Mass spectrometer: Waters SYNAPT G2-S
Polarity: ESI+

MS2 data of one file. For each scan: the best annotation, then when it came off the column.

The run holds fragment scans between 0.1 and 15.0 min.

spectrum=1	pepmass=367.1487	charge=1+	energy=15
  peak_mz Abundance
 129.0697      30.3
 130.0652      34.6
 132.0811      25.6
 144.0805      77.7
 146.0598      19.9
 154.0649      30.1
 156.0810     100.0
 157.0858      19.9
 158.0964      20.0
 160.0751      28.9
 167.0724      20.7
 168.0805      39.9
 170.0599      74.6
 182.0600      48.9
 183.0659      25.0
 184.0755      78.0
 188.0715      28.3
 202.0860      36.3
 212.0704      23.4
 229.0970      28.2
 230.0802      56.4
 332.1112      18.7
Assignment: Formula C17H22N2O7, ion [M+H]+. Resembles 1-beta-D-Glucopyranosyl-L-tryptophan (NC(Cc1cn(C2OC(CO)C(O)C(O)C2O)c2ccccc12)C(=O)O) but not peak for peak; possibly an isomer. Compound class: Nucleosides, nucleotides, and analogues / Nucleoside and nucleotide analogues. Retention time: 1.80 min.
Peak formulas, by exact mass: 332.1112 = C17H18NO6+ loss of H2O + NH3; 230.0802 = C13H12NO3+; 229.0970 = C13H13N2O2+; 202.0860 = C12H12NO2+; 188.0715 = C11H10NO2+; 184.0755 = C12H10NO+; 182.0600 = C12H8NO+; 170.0599 = C11H8NO+; 168.0805 = C12H10N+; 160.0751 = C10H10NO+; 158.0964 = C11H12N+; 156.0810 = C11H10N+; 146.0598 = C9H8NO+; 144.0805 = C10H10N+; 132.0811 = C9H10N+; 130.0652 = C9H8N+; 129.0697 = C10H9+

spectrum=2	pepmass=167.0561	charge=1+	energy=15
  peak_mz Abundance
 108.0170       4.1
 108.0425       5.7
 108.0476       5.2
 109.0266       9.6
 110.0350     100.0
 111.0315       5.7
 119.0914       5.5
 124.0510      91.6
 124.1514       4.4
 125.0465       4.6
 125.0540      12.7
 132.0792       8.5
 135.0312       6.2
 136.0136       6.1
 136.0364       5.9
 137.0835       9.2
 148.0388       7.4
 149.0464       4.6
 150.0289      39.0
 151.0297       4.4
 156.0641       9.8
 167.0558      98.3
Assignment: Likely formula C6H6N4O2 ([M+H]+, ion C6H7N4O2+). Likely class: Imidazopyrimidines. Estimated probability 0.94. Retention time: 1.61 min.
Peak formulas, by exact mass: 167.0558 = C6H7N4O2+ (precursor); 150.0289 = C6H4N3O2+ loss of NH3; 149.0464 = C6H5N4O+ loss of H2O; 135.0312 = C5H3N4O+ loss of CH4O; 125.0465 = C4H5N4O+ loss of C2H2O; 124.0510 = C5H6N3O+ loss of HNCO; 110.0350 = C4H4N3O+ loss of C2H3NO
Possible structures for C6H6N4O2 [M+H]+ (probability): 3-imino-5-methylpyrrolo[3,4-c]pyrazole-4,6-diol, Cn1c(O)c2c(c1O)C(=N)N=N2: 0.06; 1-Methylxanthine, Cn1c(=O)[nH]c2nc[nH]c2c1=O: 0.05; other: 0.89

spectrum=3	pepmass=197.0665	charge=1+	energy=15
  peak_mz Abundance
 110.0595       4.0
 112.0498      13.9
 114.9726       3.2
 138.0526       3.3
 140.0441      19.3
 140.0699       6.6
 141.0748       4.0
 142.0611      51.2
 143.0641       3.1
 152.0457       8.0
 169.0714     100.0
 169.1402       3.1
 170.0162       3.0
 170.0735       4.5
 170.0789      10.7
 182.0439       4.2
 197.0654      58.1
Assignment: Likely formula C7H8N4O3 ([M+H]+, ion C7H9N4O3+). Likely class: Imidazopyrimidines. Estimated probability 0.96. Retention time: 1.85 min.
Peak formulas, by exact mass: 197.0654 = C7H9N4O3+ (precursor); 169.0714 = C6H9N4O2+ loss of CO; 152.0457 = C6H6N3O2+ loss of CH3NO; 142.0611 = C5H8N3O2+ loss of C2HNO; 112.0498 = C4H6N3O+ loss of C3H3NO2
Possible structures for C7H8N4O3 [M+H]+ (probability): 1,3-dimethyluric acid, Cn1c(=O)c2[nH]c(=O)[nH]c2n(C)c1=O: 0.24; 1,9-dimethyluric acid, Cn1c(=O)[nH]c2c([nH]c(=O)n2C)c1=O: 0.06; 6,8-dihydroxy-3,7-dimethylpurin-2-one, Cn1c(=O)[nH]c(=O)c2c1[nH]c(=O)n2C: 0.06; Cn1c(=O)[nH]c(=O)c2[nH]c(=O)n(C)c21: 0.05; 1,7-dimethyluric acid, Cn1c(=O)[nH]c2[nH]c(=O)n(C)c2c1=O: 0.04; other: 0.55

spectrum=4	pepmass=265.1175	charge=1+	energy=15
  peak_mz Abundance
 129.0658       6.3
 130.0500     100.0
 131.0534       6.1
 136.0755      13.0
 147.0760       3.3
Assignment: C13H16N2O4, seen as [M+H]+; assigned to Phenylacetylglutamine, NC(=O)CCC(NC(=O)Cc1ccccc1)C(=O)O. Likely class: Carboxylic acids and derivatives. Estimated probability 0.94. Retention time: 2.35 min.
Peak formulas, by exact mass: 136.0755 = C8H10NO+; 130.0500 = C5H8NO3+; 129.0658 = C5H9N2O2+
Possible structures for C13H16N2O4 [M+H]+ (probability): Phenylacetylglutamine, NC(=O)CCC(NC(=O)Cc1ccccc1)C(=O)O: 0.94; other: 0.06

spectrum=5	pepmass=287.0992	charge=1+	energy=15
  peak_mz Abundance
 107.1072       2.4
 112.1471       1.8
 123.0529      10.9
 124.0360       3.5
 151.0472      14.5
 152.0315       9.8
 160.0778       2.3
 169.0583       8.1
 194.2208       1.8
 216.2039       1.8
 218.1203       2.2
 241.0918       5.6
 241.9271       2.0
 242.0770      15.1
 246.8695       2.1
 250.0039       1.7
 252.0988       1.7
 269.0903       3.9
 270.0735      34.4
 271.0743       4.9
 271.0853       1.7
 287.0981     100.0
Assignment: C13H16N2O4, seen as [M+Na]+; assigned to Phenylacetylglutamine, NC(=O)CCC(NC(=O)Cc1ccccc1)C(=O)O. Likely class: Carboxylic acids and derivatives. Estimated probability 0.90. Retention time: 2.33 min.
Peak formulas, by exact mass: 287.0981 = C13H16N2NaO4+ (precursor); 270.0735 = C13H13NNaO4+ loss of NH3; 269.0903 = C13H14N2NaO3+ loss of H2O; 242.0770 = C12H13NNaO3+ loss of CH3NO; 169.0583 = C5H10N2NaO3+; 152.0315 = C5H7NNaO3+; 151.0472 = C5H8N2NaO2+; 124.0360 = C4H7NNaO2+; 123.0529 = C4H8N2NaO+
Possible structures for C13H16N2O4 [M+Na]+ (probability): Phenylacetylglutamine, NC(=O)CCC(NC(=O)Cc1ccccc1)C(=O)O: 0.90; other: 0.10

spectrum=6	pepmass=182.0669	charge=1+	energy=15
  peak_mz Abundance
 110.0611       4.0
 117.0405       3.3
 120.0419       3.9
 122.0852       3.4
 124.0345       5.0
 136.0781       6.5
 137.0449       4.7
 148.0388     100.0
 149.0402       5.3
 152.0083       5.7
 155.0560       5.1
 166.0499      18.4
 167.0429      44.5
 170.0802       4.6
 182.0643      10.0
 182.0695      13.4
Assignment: Likely formula C6H7N5O2 ([M+H]+, ion C6H8N5O2+). Estimated probability 0.84. Retention time: 1.53 min.
Peak formulas, by exact mass: 182.0695 = C6H8N5O2+ (precursor); 155.0560 = C5H7N4O2+ loss of HCN; 137.0449 = C5H5N4O+ loss of CH3NO

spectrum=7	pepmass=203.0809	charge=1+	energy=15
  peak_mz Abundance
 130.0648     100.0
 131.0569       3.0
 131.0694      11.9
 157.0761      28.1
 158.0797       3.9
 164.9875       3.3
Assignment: Likely formula C11H10N2O2 ([M+H]+, ion C11H11N2O2+). Estimated probability 0.73. Retention time: 1.63 min.
Peak formulas, by exact mass: 157.0761 = C10H9N2+ loss of CH2O2; 130.0648 = C9H8N+ loss of C2H3NO2

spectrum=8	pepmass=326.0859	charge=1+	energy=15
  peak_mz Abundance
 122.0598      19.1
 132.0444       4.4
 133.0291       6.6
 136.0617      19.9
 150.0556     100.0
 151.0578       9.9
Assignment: Likely formula C14H15NO8 ([M+H]+, ion C14H16NO8+). Likely class: Organooxygen compounds. Estimated probability 0.90. Retention time: 1.40 min.
Peak formulas, by exact mass: 150.0556 = C8H8NO2+; 136.0617 = C4H10NO4+; 133.0291 = C8H5O2+; 132.0444 = C8H6NO+; 122.0598 = C7H8NO+

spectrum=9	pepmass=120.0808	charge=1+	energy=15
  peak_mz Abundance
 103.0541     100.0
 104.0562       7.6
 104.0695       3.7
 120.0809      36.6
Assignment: The ion is C8H10N+. Estimated probability 0.99. Retention time: 1.81 min.
Peak formulas, by exact mass: 120.0809 = C8H10N+ (precursor); 103.0541 = C8H7+ loss of NH3

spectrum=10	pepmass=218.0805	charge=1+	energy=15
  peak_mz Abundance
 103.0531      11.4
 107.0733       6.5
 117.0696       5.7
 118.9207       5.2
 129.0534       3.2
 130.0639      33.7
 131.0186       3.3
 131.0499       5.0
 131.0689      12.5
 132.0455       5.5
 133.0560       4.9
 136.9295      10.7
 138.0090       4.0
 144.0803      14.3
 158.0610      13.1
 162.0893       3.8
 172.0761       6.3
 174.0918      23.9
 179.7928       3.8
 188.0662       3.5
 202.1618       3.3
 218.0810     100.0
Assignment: Ion formula probably C12H12NO3+. Estimated probability 0.89. Retention time: 1.47 min.
Peak formulas, by exact mass: 218.0810 = C12H12NO3+ (precursor); 174.0918 = C11H12NO+ loss of CO2; 172.0761 = C11H10NO+ loss of CH2O2; 158.0610 = C10H8NO+ loss of C2H4O2; 144.0803 = C10H10N+ loss of C2H2O3; 132.0455 = C8H6NO+ loss of C4H6O2; 131.0499 = C9H7O+ loss of C3H5NO2; 130.0639 = C9H8N+ loss of C3H4O3; 129.0534 = C6H9O3+ loss of C6H3N; 117.0696 = C9H9+; 103.0531 = C8H7+
Possible structures for C12H11NO3 [M+H]+ (probability): COC(=O)Cn1ccc(=O)c2ccccc21: 0.21; other: 0.79

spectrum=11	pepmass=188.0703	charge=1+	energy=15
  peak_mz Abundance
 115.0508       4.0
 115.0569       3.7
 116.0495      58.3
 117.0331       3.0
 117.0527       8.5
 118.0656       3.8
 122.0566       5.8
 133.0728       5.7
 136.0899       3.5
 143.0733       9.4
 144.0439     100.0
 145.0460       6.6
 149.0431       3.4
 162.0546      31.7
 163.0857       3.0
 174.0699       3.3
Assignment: The ion is C11H10NO2+. Likely class: Indoles and derivatives. Estimated probability 0.96. Retention time: 2.10 min.
Peak formulas, by exact mass: 162.0546 = C9H8NO2+ loss of C2H2; 144.0439 = C9H6NO+ loss of C2H4O; 116.0495 = C8H6N+ loss of C3H4O2

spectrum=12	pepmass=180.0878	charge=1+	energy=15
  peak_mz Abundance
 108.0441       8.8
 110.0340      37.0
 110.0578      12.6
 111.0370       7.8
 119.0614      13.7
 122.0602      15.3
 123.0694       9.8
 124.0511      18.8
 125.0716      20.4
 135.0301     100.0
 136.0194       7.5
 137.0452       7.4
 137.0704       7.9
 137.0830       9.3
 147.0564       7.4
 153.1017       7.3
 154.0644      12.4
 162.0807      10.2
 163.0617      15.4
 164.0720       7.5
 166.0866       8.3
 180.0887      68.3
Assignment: Likely formula C7H9N5O ([M+H]+, ion C7H10N5O+). Estimated probability 0.99. Retention time: 1.82 min.
Peak formulas, by exact mass: 180.0887 = C7H10N5O+ (precursor); 163.0617 = C7H7N4O+ loss of NH3; 137.0830 = C6H9N4+ loss of HNCO; 137.0452 = C5H5N4O+ loss of C2H5N; 135.0301 = C5H3N4O+ loss of C2H7N; 125.0716 = C6H9N2O+ loss of CHN3; 124.0511 = C5H6N3O+ loss of C2H4N2; 110.0340 = C4H4N3O+ loss of C3H6N2
Possible structures for C7H9N5O [M+H]+ (probability): CN(C)c1nc2nc[nH]c2c(=O)[nH]1: 0.42; other: 0.58
